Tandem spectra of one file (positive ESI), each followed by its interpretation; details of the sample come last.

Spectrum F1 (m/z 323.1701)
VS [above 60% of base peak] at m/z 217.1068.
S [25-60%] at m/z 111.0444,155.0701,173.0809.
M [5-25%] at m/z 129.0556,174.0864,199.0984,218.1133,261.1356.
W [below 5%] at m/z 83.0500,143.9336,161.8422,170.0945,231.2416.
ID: The ion is C14H27O8+. RT 3.9 min.
Fragment ions: 261.1356: C12H21O6+ (C2H6O2 lost); 217.1068: C10H17O5+; 173.0809: C8H13O4+; 155.0701: C8H11O3+; 129.0556: C6H9O3+; 111.0444: C6H7O2+

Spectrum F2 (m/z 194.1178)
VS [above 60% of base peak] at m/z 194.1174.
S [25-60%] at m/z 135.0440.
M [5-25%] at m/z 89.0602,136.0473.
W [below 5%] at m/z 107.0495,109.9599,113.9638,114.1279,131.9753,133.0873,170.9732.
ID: The ion is C11H16NO2+. RT 3.9 min.
Fragment ions: 194.1174: C11H16NO2+ precursor; 135.0440: C8H7O2+ (C3H9N lost); 107.0495: C7H7O+ (C4H9NO lost)

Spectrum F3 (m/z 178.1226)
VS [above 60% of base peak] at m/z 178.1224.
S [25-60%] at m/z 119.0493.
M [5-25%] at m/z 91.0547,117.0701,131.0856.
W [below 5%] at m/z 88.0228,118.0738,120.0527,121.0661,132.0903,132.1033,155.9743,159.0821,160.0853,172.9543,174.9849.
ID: The ion is C11H16NO+. RT 3.9 min.
Fragment ions: 178.1224: C11H16NO+ precursor; 131.0856: C10H11+ (CH5NO lost); 121.0661: C8H9O+ (C3H7N lost); 119.0493: C8H7O+ (C3H9N lost); 117.0701: C9H9+ (C2H7NO lost); 91.0547: C7H7+ (C4H9NO lost)

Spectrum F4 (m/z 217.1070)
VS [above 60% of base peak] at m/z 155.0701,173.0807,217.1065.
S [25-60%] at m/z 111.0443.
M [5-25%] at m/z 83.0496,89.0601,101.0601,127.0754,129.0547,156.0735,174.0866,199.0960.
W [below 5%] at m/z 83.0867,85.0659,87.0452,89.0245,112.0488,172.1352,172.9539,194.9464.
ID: The ion is C10H17O5+. RT 3.9 min.
Fragment ions: 217.1065: C10H17O5+ precursor; 199.0960: C10H15O4+ (H2O lost); 173.0807: C8H13O4+ (C2H4O lost); 155.0701: C8H11O3+ (C2H6O2 lost); 129.0547: C6H9O3+ (C4H8O2 lost); 127.0754: C7H11O2+ (C3H6O3 lost); 111.0443: C6H7O2+; 101.0601: C5H9O2+; 89.0601: C4H9O2+; 83.0496: C5H7O+

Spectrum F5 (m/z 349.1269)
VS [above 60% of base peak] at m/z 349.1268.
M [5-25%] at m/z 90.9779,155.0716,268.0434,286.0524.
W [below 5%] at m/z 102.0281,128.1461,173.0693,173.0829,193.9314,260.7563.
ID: No confident match or formula. RT 4.0 min.

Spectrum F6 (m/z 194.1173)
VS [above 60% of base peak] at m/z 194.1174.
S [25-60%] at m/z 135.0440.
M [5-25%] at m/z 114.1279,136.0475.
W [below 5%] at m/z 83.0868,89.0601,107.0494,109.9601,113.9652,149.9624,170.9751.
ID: The ion is C11H16NO2+. RT 4.0 min.
Fragment ions: 194.1174: C11H16NO2+ precursor; 135.0440: C8H7O2+ (C3H9N lost); 107.0494: C7H7O+ (C4H9NO lost)

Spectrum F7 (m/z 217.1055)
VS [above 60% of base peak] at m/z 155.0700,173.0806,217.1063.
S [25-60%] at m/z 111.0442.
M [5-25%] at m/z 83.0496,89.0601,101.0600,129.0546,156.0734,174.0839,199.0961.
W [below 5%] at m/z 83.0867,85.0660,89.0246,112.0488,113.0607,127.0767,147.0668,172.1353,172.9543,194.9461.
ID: The ion is C10H17O5+. RT 4.1 min.
Fragment ions: 217.1063: C10H17O5+ precursor; 199.0961: C10H15O4+ (H2O lost); 173.0806: C8H13O4+ (C2H4O lost); 155.0700: C8H11O3+ (C2H6O2 lost); 129.0546: C6H9O3+ (C4H8O2 lost); 111.0442: C6H7O2+; 101.0600: C5H9O2+; 89.0601: C4H9O2+; 83.0496: C5H7O+

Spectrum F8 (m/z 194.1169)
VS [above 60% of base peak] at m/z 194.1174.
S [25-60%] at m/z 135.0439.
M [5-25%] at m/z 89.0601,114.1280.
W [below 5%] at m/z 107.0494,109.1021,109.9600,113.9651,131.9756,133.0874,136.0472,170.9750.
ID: The ion is C11H16NO2+. RT 4.2 min.
Fragment ions: 194.1174: C11H16NO2+ precursor; 135.0439: C8H7O2+ (C3H9N lost); 107.0494: C7H7O+ (C4H9NO lost)

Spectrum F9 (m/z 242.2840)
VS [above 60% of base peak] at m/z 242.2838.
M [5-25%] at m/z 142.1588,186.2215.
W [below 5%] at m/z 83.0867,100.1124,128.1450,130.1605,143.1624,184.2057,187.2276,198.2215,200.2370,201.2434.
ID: The ion is C16H36N+. Class: Organonitrogen compounds. RT 4.2 min.
Fragment ions: 242.2838: C16H36N+ precursor; 200.2370: C13H30N+ (C3H6 lost); 198.2215: C13H28N+ (C3H8 lost); 186.2215: C12H28N+ (C4H8 lost); 184.2057: C12H26N+ (C4H10 lost); 142.1588: C9H20N+; 130.1605: C8H20N+; 128.1450: C8H18N+; 100.1124: C6H14N+; 83.0867: C6H11+

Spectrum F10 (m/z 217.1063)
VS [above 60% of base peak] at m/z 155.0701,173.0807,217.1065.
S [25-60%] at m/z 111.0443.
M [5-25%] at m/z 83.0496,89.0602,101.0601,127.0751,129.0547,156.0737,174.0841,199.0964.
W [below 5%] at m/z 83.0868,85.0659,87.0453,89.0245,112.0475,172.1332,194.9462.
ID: The ion is C10H17O5+. RT 4.2 min.
Fragment ions: 217.1065: C10H17O5+ precursor; 199.0964: C10H15O4+ (H2O lost); 173.0807: C8H13O4+ (C2H4O lost); 155.0701: C8H11O3+ (C2H6O2 lost); 129.0547: C6H9O3+ (C4H8O2 lost); 127.0751: C7H11O2+ (C3H6O3 lost); 111.0443: C6H7O2+; 101.0601: C5H9O2+; 89.0602: C4H9O2+; 83.0496: C5H7O+

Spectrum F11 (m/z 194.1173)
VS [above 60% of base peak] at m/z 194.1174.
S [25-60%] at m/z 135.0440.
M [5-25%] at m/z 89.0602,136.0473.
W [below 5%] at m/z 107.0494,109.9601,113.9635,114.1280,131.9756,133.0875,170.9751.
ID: The ion is C11H16NO2+. RT 4.2 min.
Fragment ions: 194.1174: C11H16NO2+ precursor; 135.0440: C8H7O2+ (C3H9N lost); 107.0494: C7H7O+ (C4H9NO lost)

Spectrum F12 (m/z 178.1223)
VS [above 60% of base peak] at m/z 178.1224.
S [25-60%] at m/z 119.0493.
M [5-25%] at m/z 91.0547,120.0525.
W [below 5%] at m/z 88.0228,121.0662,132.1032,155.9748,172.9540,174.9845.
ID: The ion is C11H16NO+. RT 4.3 min.
Fragment ions: 178.1224: C11H16NO+ precursor; 119.0493: C8H7O+ (C3H9N lost); 91.0547: C7H7+ (C4H9NO lost)

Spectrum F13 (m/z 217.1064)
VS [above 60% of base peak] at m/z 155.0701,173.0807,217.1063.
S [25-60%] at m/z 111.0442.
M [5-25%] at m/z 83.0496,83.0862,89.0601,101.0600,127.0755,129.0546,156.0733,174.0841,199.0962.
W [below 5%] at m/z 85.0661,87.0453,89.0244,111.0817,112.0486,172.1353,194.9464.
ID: The ion is C10H17O5+. RT 4.3 min.
Fragment ions: 217.1063: C10H17O5+ precursor; 199.0962: C10H15O4+ (H2O lost); 173.0807: C8H13O4+ (C2H4O lost); 155.0701: C8H11O3+ (C2H6O2 lost); 129.0546: C6H9O3+ (C4H8O2 lost); 127.0755: C7H11O2+ (C3H6O3 lost); 111.0442: C6H7O2+; 101.0600: C5H9O2+; 89.0601: C4H9O2+; 87.0453: C4H7O2+; 83.0862: C6H11+; 83.0496: C5H7O+

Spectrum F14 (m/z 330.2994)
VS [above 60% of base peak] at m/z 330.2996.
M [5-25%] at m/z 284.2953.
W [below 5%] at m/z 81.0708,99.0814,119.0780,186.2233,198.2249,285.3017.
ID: Best ion formula, uncertain: C19H40NO3+. RT 4.3 min.
Fragment ions: 330.2996: C19H40NO3+ precursor; 284.2953: C18H38NO+ (CH2O2 lost); 186.2233: C12H28N+; 99.0814: C6H11O+; 81.0708: C6H9+

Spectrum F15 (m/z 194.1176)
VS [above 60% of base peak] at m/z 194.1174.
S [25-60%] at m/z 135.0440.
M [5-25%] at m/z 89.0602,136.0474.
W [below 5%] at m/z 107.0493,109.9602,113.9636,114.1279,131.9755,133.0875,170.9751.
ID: The ion is C11H16NO2+. RT 4.4 min.
Fragment ions: 194.1174: C11H16NO2+ precursor; 135.0440: C8H7O2+ (C3H9N lost); 107.0493: C7H7O+ (C4H9NO lost)

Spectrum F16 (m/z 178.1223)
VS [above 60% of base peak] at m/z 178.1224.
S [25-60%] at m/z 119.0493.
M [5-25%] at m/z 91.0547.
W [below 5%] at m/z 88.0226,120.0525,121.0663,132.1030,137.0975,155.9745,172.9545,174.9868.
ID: The ion is C11H16NO+. RT 4.4 min.
Fragment ions: 178.1224: C11H16NO+ precursor; 119.0493: C8H7O+ (C3H9N lost); 91.0547: C7H7+ (C4H9NO lost)

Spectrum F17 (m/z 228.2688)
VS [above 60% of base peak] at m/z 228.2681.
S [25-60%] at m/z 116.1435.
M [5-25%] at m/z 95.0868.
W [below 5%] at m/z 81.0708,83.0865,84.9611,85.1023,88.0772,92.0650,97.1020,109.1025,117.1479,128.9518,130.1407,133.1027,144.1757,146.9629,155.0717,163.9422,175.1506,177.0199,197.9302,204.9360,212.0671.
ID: The ion is C15H34N+. Class: Organonitrogen compounds. RT 4.4 min.
Fragment ions: 228.2681: C15H34N+ precursor; 116.1435: C7H18N+; 97.1020: C7H13+; 83.0865: C6H11+

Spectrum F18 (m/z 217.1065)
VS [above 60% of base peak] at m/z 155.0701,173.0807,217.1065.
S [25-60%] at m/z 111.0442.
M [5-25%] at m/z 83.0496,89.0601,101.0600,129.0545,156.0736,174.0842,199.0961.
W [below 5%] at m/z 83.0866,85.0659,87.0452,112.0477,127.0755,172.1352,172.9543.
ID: The ion is C10H17O5+. RT 4.4 min.
Fragment ions: 217.1065: C10H17O5+ precursor; 199.0961: C10H15O4+ (H2O lost); 173.0807: C8H13O4+ (C2H4O lost); 155.0701: C8H11O3+ (C2H6O2 lost); 129.0545: C6H9O3+ (C4H8O2 lost); 127.0755: C7H11O2+ (C3H6O3 lost); 111.0442: C6H7O2+; 101.0600: C5H9O2+; 89.0601: C4H9O2+; 83.0496: C5H7O+

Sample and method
Sample origin: Homo sapiens
Instrument: Q Exactive
Study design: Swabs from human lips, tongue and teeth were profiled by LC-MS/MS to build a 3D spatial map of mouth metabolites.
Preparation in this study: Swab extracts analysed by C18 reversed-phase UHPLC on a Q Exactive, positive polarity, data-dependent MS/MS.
Run details: method: C18 RP-UHPLC, Q Exactive, positive mode; material: mouth swab
Study: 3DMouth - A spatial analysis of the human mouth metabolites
